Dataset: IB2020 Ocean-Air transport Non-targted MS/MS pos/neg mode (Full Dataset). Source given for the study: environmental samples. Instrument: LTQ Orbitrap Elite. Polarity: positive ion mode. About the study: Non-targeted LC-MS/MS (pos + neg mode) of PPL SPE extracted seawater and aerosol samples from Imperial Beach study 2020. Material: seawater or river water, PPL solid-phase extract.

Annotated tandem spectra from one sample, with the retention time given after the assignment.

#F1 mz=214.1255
≤ 10 %:
57.0694,71.0849 [C5H11+ (piece *CCCCC)]
> 30 %:
102.0000 [C3H4NOS+],214.1247 [precursor]
ID: Best structure, with high confidence: Octhilinone, CCCCCCCCn1sccc1=O (C11H19NOS, [M+H]+). It comes off at 8.32 min.
Structure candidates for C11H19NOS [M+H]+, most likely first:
- Octhilinone, CCCCCCCCn1sccc1=O (0.97)
- none of these (0.03)

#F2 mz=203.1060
≤ 10 %:
157.1003 [C12H13+ (CH2O2 lost)],161.1303,162.0984,170.1079,175.1107 [C12H15O+ (CO lost)],186.1350
10–30 %:
161.0951 [C11H13O+ (C2H2O lost)],185.1314
> 30 %:
203.1060 [precursor]
ID: Composition C13H15O2+; not identified further. It comes off at 9.42 min.

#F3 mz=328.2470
≤ 10 %:
123.0796 [C8H11O+],135.1160 [C10H15+],141.0901,159.1200,177.1305
10–30 %:
140.1061 [C8H14NO+],310.2360 [C18H32NO3+ (H2O lost)],328.2464 [precursor]
> 30 %:
158.1166 [C8H16NO2+],176.1271 [C8H18NO3+]
ID: C18H33NO4, [M+H]+, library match (level 2). SMILES CC(C)CC1NC(=O)CCCCCCCC(C)OC(=O)CC1O Stereochemistry is not determined. It comes off at 7.82 min.

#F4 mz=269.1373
≤ 10 %:
153.0537 [C8H9O3+],181.0848 [C10H13O3+ (C4H8O2 lost)],191.1056,251.1263,269.1345 [precursor]
10–30 %:
115.0381 [C5H7O3+],181.0485 [C9H9O4+ (C5H12O lost)],213.1107 [C11H17O4+ (C3H4O lost)]
> 30 %:
209.1160 [C12H17O3+ (C2H4O2 lost)],237.1107 [C13H17O4+ (CH4O lost)]
ID: Composition C14H21O5+; not identified further. It comes off at 9.08 min.

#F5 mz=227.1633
≤ 10 %:
109.1003 [C8H13+],149.1315 [C11H17+ (C2H6O3 lost)],151.1471 [C11H19+ (C2H4O3 lost)],153.0900 [C9H13O2+ (C4H10O lost)],167.1420 [C11H19O+ (C2H4O2 lost)],169.1212 [C10H17O2+ (C3H6O lost)]
10–30 %:
139.0744 [C8H11O2+ (C5H12O lost)],171.1004 [C9H15O3+ (C4H8 lost)],195.1367 [C12H19O2+ (CH4O lost)]
> 30 %:
227.1625 [precursor]
ID: Composition C13H23O3+; not identified further. It comes off at 8.71 min.

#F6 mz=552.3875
≤ 10 %:
365.2658 [C22H37O4+],460.3384
10–30 %:
156.1009 [C8H14NO2+],236.1627 [C14H22NO2+],292.1891 [C17H26NO3+],478.3492 [C28H48NO5+ (C3H6O2 lost)],516.3644 [C31H50NO5+ (2 H2O lost)]
> 30 %:
310.1991 [C17H28NO4+],534.3749 [C31H52NO6+ (H2O lost)],552.3857 [precursor]
ID: Ion formula probably C31H54NO7+. It comes off at 7.71 min.

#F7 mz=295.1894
≤ 10 %:
57.0693 [C4H9+],137.0588 [C8H9O2+],175.1107 [C12H15O+],179.1056 [C11H15O2+],193.1211 [C12H17O2+],235.1675 [C15H23O2+ (C2H4O2 lost)]
10–30 %:
221.1157 [C13H17O3+ (C4H10O lost)],277.1781 [C17H25O3+ (H2O lost)]
> 30 %:
239.1263 [C13H19O4+ (C4H8 lost)],295.1888 [precursor]
ID: Composition C17H27O4+; not identified further. It comes off at 8.00 min.

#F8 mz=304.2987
≤ 10 %:
58.0646 [C3H8N+],91.0535 [C7H7+],92.0568,213.2395
10–30 %:
212.2361 [C14H30N+ (C7H8 lost)]
> 30 %:
304.2981 [precursor]
ID: [M]+ of C21H38N: Benzododecinium, CCCCCCCCCCCC[N+](C)(C)Cc1ccccc1, or an isomer much like it. It comes off at 8.71 min.
Structure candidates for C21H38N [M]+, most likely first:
- Benzododecinium, CCCCCCCCCCCC[N+](C)(C)Cc1ccccc1 (0.93)
- none of these (0.07)

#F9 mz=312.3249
≤ 10 %:
158.1893
10–30 %:
155.1419 [C10H19O+],186.2202 [C12H28N+]
> 30 %:
127.1108 [C8H15O+],312.3239 [precursor]
ID: Composition C20H42NO+; not identified further. It comes off at 8.37 min.

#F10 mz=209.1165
≤ 10 %:
109.0274 [C6H5O2+],111.0431 [C6H7O2+ (C6H10O lost)],125.0587 [C7H9O2+ (C5H8O lost)],135.0430 [C8H7O2+ (C4H10O lost)],163.1106 [C11H15O+ (CH2O2 lost)],181.1210 [C11H17O2+ (CO lost)],191.1053 [C12H15O2+ (H2O lost)],193.0848 [C11H13O3+ (CH4 lost)]
10–30 %:
153.0535 [C8H9O3+ (C4H8 lost)]
> 30 %:
209.1157 [precursor]
ID: Composition C12H17O3+; not identified further. It comes off at 9.09 min.

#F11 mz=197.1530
≤ 10 %:
57.0694 [C4H9+],127.0745,179.1056
> 30 %:
141.0901 [C8H13O2+ (C4H8 lost)],197.1524 [precursor]
ID: Composition C12H21O2+; not identified further. It comes off at 9.05 min.

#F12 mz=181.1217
≤ 10 %:
95.0845 [C7H11+ (C4H6O2 lost)],111.0796 [C7H11O+ (C4H6O lost)],121.1000 [C9H13+ (C2H4O2 lost)],135.1160 [C10H15+ (CH2O2 lost)],139.0377,153.1264 [C10H17O+ (CO lost)],163.0741,163.1107 [C11H15O+ (H2O lost)],166.0767
> 30 %:
181.1209 [precursor]
ID: Composition C11H17O2+; not identified further. Likely class: Prenol lipids. It comes off at 8.23 min.

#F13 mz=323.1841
≤ 10 %:
115.0363,207.0999 [C12H15O3+],231.1375,235.0943,239.1262 [C13H19O4+ (C5H8O lost)],267.1571 [C15H23O4+ (C3H4O lost)],305.1737
10–30 %:
323.1848 [precursor]
> 30 %:
263.1624 [C16H23O3+ (C2H4O2 lost)],291.1573 [C17H23O4+ (CH4O lost)]
ID: Likely formula C18H26O5 ([M+H]+, ion C18H27O5+). It comes off at 9.19 min.

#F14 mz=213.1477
≤ 10 %:
57.0714,139.0744 [C8H11O2+ (C4H10O lost)],153.1264,167.1420,171.1366 [C10H19O2+ (C2H2O lost)],185.0948
10–30 %:
57.0685 [C4H9+]
> 30 %:
127.0744 [C7H11O2+ (C5H10O lost)],195.1366 [C12H19O2+ (H2O lost)],213.1474 [precursor]
ID: Composition C12H21O3+; not identified further. It comes off at 7.61 min.

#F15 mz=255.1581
≤ 10 %:
57.0694 [C4H9+],125.0224,143.0329 [C6H7O4+],167.1418,209.1524 [C13H21O2+ (CH2O2 lost)],237.1466 [C14H21O3+ (H2O lost)],237.1679,255.1566 [precursor]
> 30 %:
181.0848 [C10H13O3+ (C4H10O lost)],199.0952 [C10H15O4+ (C4H8 lost)]
ID: Composition C14H23O4+; not identified further. It comes off at 7.83 min.

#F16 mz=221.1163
≤ 10 %:
57.0693,137.0587,161.0951,166.0568,180.1087,193.1209 [C12H17O2+ (CO lost)],203.1054 [C13H15O2+ (H2O lost)]
> 30 %:
165.0535 [C9H9O3+ (C4H8 lost)],179.1055 [C11H15O2+ (C2H2O lost)],221.1157 [precursor]
ID: Composition C13H17O3+; not identified further. It comes off at 9.41 min.

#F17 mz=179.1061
≤ 10 %:
57.0335 [C3H5O+],133.0638 [C9H9O+ (C2H6O lost)],151.0269
10–30 %:
151.0743 [C9H11O2+ (C2H4 lost)]
> 30 %:
179.1053 [precursor]
ID: Likely formula C11H14O2 ([M+H]+, ion C11H15O2+). It comes off at 7.94 min.
Structure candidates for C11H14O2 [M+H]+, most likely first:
- 1-(4-ethoxyphenyl)propan-1-one, CCOc1ccc(C(=O)CC)cc1 (0.46)
- none of these (0.54)

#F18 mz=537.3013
≤ 10 %:
104.1060,184.0721,303.1914,429.2578 [C24H38NaO5+],447.2685 [C24H40NaO6+ (C3H6O3 lost)]
10–30 %:
321.2012 [C17H30NaO4+],393.1853 [C19H30NaO7+],520.2922
> 30 %:
519.2891 [C27H44NaO8+ (H2O lost)],537.3003 [precursor]
ID: Likely formula C27H46O9 ([M+Na]+, ion C27H46NaO9+). It comes off at 8.60 min.

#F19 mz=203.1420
≤ 10 %:
157.1003,161.1308,162.0984,170.1080,175.1107 [C12H15O+ (C2H4 lost)],185.1315 [C14H17+ (H2O lost)],186.1349
10–30 %:
161.0951 [C11H13O+ (C3H6 lost)]
> 30 %:
203.1415 [precursor]
ID: Composition C14H19O+; not identified further. It comes off at 9.44 min.

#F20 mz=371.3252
≤ 10 %:
89.0590,133.0850,311.1635,339.1585,353.1721,353.2093
> 30 %:
268.2617 [C17H34NO+]
ID: Composition C21H43N2O3+; not identified further. It comes off at 8.52 min.
Structure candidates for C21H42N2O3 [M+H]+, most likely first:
- Myristamidopropyl betaine, CCCCCCCCCCCCCC(=O)NCCC[N+](C)(C)CC(=O)[O-] (0.30)
- none of these (0.70)

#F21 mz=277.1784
≤ 10 %:
163.0742 [C10H11O2+],175.1105 [C12H15O+],193.1212 [C12H17O2+ (C5H8O lost)],203.1051 [C13H15O2+ (C4H10O lost)],235.1678 [C15H23O2+ (C2H2O lost)],259.1675
10–30 %:
165.0535 [C9H9O3+],219.1365 [C14H19O2+ (C3H6O lost)]
> 30 %:
221.1156 [C13H17O3+ (C4H8 lost)],277.1779 [precursor]
ID: Composition C17H25O3+; not identified further. It comes off at 9.45 min.

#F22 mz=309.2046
≤ 10 %:
165.0535 [C9H9O3+],175.1105 [C12H15O+],203.1052
10–30 %:
85.0276 [C4H5O2+],193.1210 [C12H17O2+],263.1622 [C16H23O3+ (C2H6O lost)],309.2039 [precursor]
> 30 %:
115.0380 [C5H7O3+],221.1156 [C13H17O3+ (C5H12O lost)],253.1416 [C14H21O4+ (C4H8 lost)]
ID: Composition C18H29O4+; not identified further. It comes off at 9.36 min.

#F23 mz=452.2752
≤ 10 %:
51.0122,61.0685,313.1370,366.2062
10–30 %:
168.0774 [C5H15NO3P+],327.2704
> 30 %:
311.2554 [C19H35O3+]
ID: lysophosphatidylethanolamine; LPE 16:1; C21H42NO7P; [M+H]+. It comes off at 8.69 min.

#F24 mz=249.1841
≤ 10 %:
137.0587 [C8H9O2+],175.1471 [C13H19+ (C3H6O2 lost)],189.0903,189.1262 [C13H17O+ (C3H8O lost)],207.1365 [C13H19O2+ (C3H6 lost)],221.1520 [C14H21O2+ (C2H4 lost)],221.1880 [C15H25O+ (CO lost)],231.1727 [C16H23O+ (H2O lost)]
10–30 %:
193.1210 [C12H17O2+ (C4H8 lost)]
> 30 %:
249.1831 [precursor]
ID: Composition C16H25O2+; not identified further. It comes off at 9.51 min.

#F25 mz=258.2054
≤ 10 %:
173.1314 [C13H17+ (CH11NO3 lost)],191.1419,198.1840 [C12H24NO+ (C2H4O2 lost)],208.1683 [C13H22NO+ (CH6O2 lost)],209.1523,227.1628
10–30 %:
163.1470 [C12H19+ (C2H9NO3 lost)],180.1735 [C12H22N+ (C2H6O3 lost)],181.1575 [C12H21O+ (C2H7NO2 lost)]
> 30 %:
226.1787 [C13H24NO2+ (CH4O lost)]
ID: Likely formula C14H27NO3 ([M+H]+, ion C14H28NO3+). It comes off at 7.95 min.
Structure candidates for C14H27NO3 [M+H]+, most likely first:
- COC(=O)CCCCCCCCCCCC(N)=O (in silico) (0.09)
- 14-amino-14-oxotetradecanoic acid, NC(=O)CCCCCCCCCCCCC(=O)O (in silico) (0.03)
- none of these (0.88)

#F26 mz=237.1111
≤ 10 %:
111.0796 [C7H11O+],163.0379,181.1210
10–30 %:
111.0432 [C6H7O2+],153.0536 [C8H9O3+ (C5H8O lost)],191.1055 [C12H15O2+ (CH2O2 lost)],219.1002 [C13H15O3+ (H2O lost)]
> 30 %:
181.0484 [C9H9O4+ (C4H8 lost)],209.1159 [C12H17O3+ (CO lost)],237.1103 [precursor]
ID: Composition C13H17O4+; not identified further. It comes off at 8.06 min.

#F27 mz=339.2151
≤ 10 %:
210.1191,219.1002,238.1139,251.1261 [C14H19O4+ (C5H12O lost)],265.1415,293.1729 [C17H25O4+ (C2H6O lost)],339.2165 [precursor]
10–30 %:
283.1522 [C15H23O5+ (C4H8 lost)]
> 30 %:
209.1159 [C12H17O3+],237.1106 [C13H17O4+]
ID: Likely formula C19H30O5 ([M+H]+, ion C19H31O5+). Likely class: Carboxylic acids and derivatives. It comes off at 9.39 min.

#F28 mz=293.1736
≤ 10 %:
219.1365,233.1145,237.1100,247.1673 [C16H23O2+ (CH2O2 lost)]
> 30 %:
275.1624 [C17H23O3+ (H2O lost)],293.1737 [precursor]
ID: Likely formula C17H24O4 ([M+H]+, ion C17H25O4+). It comes off at 8.19 min.

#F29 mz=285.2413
≤ 10 %:
57.0693 [C4H9+],81.0692 [C6H9+],109.1003 [C8H13+],123.1160 [C9H15+],211.2044 [C14H27O+ (C3H6O2 lost)]
10–30 %:
71.0849 [C5H11+],85.1004 [C6H13+],95.0847 [C7H11+],229.2148 [C14H29O2+ (C3H4O lost)]
> 30 %:
285.2407 [precursor]
ID: Composition C17H33O3+; not identified further. It comes off at 8.95 min.

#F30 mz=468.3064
≤ 10 %:
86.0956,105.1093,286.2440,450.2947,451.2980,468.3063 [precursor]
10–30 %:
185.0756
> 30 %:
104.1061 [C5H14NO+],184.0721 [C5H15NO4P+]
ID: [M+H]+ of LPC 14:0, C22H46NO7P (rule-based lipid annotation). It comes off at 8.62 min.

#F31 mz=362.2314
≤ 10 %:
88.0385 [C3H6NO2+],91.0533,129.0689 [C10H9+],135.1157 [C10H15+],175.0741 [C11H11O2+]
10–30 %:
344.2197 [C21H30NO3+ (H2O lost)],362.2321 [precursor]
> 30 %:
174.0901 [C11H12NO+],192.1006 [C11H14NO2+],210.1110 [C11H16NO3+]
ID: Likely formula C21H31NO4 ([M+H]+, ion C21H32NO4+). It comes off at 8.11 min.

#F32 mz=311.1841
≤ 10 %:
173.0948,191.1054 [C12H15O2+],201.0895,219.0999,233.1521 [C15H21O2+ (C2H6O3 lost)],237.1087,249.1829 [C16H25O2+ (CH2O3 lost)]
10–30 %:
247.1675 [C16H23O2+ (CH2O2 + H2O lost)],293.1734 [C17H25O4+ (H2O lost)]
> 30 %:
275.1622 [C17H23O3+ (2 H2O lost)]
ID: Composition C17H27O5+; not identified further. It comes off at 7.70 min.

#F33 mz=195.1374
≤ 10 %:
57.0693 [C4H9+],111.0796 [C7H11O+ (C5H8O lost)],149.1315 [C11H17+ (CH2O2 lost)],153.1264 [C10H17O+ (C2H2O lost)],159.1156 [C12H15+ (2 H2O lost)],167.1420 [C11H19O+ (CO lost)],177.1262 [C12H17O+ (H2O lost)]
10–30 %:
127.0745 [C7H11O2+ (C5H8 lost)],139.0744 [C8H11O2+ (C4H8 lost)]
> 30 %:
195.1367 [precursor]
ID: Composition C12H19O2+; not identified further. It comes off at 7.62 min.

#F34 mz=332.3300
≤ 10 %:
58.0646 [C3H8N+],91.0534 [C7H7+],92.0567,241.2705
10–30 %:
240.2670 [C16H34N+ (C7H8 lost)]
> 30 %:
332.3289 [precursor]
ID: [M]+ of C23H42N: Benzyl-dimethyl-tetradecylammonium, CCCCCCCCCCCCCC[N+](C)(C)Cc1ccccc1, or an isomer much like it. It comes off at 9.20 min.
Structure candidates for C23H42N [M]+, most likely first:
- Benzyl-dimethyl-tetradecylammonium, CCCCCCCCCCCCCC[N+](C)(C)Cc1ccccc1 (0.96)
- none of these (0.04)

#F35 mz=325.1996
≤ 10 %:
167.1056 [C10H15O2+],199.1317 [C11H19O3+],209.1160 [C12H17O3+],325.2002 [precursor]
10–30 %:
237.1106 [C13H17O4+ (C5H12O lost)]
> 30 %:
265.1782 [C16H25O3+ (C2H4O2 lost)],293.1730 [C17H25O4+ (CH4O lost)]
ID: Composition C18H29O5+; not identified further. It comes off at 8.39 min.
